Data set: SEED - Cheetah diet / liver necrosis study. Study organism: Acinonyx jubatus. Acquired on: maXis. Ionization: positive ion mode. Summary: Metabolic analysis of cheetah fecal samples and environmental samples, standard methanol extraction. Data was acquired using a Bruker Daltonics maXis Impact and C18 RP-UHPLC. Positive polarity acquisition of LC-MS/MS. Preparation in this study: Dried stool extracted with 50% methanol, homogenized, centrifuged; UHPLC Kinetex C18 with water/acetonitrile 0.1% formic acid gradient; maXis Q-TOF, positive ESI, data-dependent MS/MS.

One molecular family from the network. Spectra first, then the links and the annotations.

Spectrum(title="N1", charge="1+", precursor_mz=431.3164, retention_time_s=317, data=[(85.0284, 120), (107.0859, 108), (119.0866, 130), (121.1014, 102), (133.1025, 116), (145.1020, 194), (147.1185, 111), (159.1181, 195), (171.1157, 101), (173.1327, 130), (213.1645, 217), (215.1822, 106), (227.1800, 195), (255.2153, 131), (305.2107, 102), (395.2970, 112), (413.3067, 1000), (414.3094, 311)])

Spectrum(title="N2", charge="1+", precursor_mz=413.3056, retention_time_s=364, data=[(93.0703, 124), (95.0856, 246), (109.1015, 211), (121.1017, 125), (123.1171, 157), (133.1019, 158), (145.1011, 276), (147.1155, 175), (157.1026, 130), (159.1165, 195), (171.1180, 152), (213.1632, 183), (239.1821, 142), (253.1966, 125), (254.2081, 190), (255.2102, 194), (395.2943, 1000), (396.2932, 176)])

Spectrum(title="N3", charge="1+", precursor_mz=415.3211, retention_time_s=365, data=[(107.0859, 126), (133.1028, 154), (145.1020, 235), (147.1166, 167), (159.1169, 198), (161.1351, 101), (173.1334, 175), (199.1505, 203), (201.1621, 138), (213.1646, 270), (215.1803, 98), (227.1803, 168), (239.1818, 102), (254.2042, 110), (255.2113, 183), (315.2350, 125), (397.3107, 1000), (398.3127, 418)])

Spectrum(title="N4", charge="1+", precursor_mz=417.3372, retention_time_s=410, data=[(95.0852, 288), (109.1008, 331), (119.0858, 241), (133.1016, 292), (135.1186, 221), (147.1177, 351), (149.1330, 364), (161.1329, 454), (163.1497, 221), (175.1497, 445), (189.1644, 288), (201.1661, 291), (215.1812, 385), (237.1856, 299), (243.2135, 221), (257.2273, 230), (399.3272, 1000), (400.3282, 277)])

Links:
N4 - N3: 2.0162 (+H2)
N3 - N2: 2.0154 (+H2)
N1 - N3: 15.9953 (+O)

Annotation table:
N3: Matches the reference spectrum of trihydroxycholestanoic acid. Formula C27H46O5, ion [M+H-2H2O]+, structure C1CC2(C)C(CC1O)CC(O)C1C2CC(O)C2(C)C(C(C)CCCC(C)C(=O)O)CCC12. (Steroids and steroid derivatives)
N4: Composition C27H45O3+; not identified further. Likely class: Steroids and steroid derivatives.
N2: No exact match. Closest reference: a known compound, COC(=O)C(C)=CCCC(C)C1CCC2C3C(O)CC4CC(O)CCC4(C)C3CC(O)C12C ([M+H-2H2O]+ 427.3207), shifted by -14.0157 (-CH2). Ion formula C27H41O3+. Treat the relationship as a lead only.
N1: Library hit: CC(CCCC(CO)C(=O)O)C1CCC2C3C(O)CC4CC(O)CCC4(C)C3CC(O)C12C; C27H46O6; [M+H-2H2O]+.
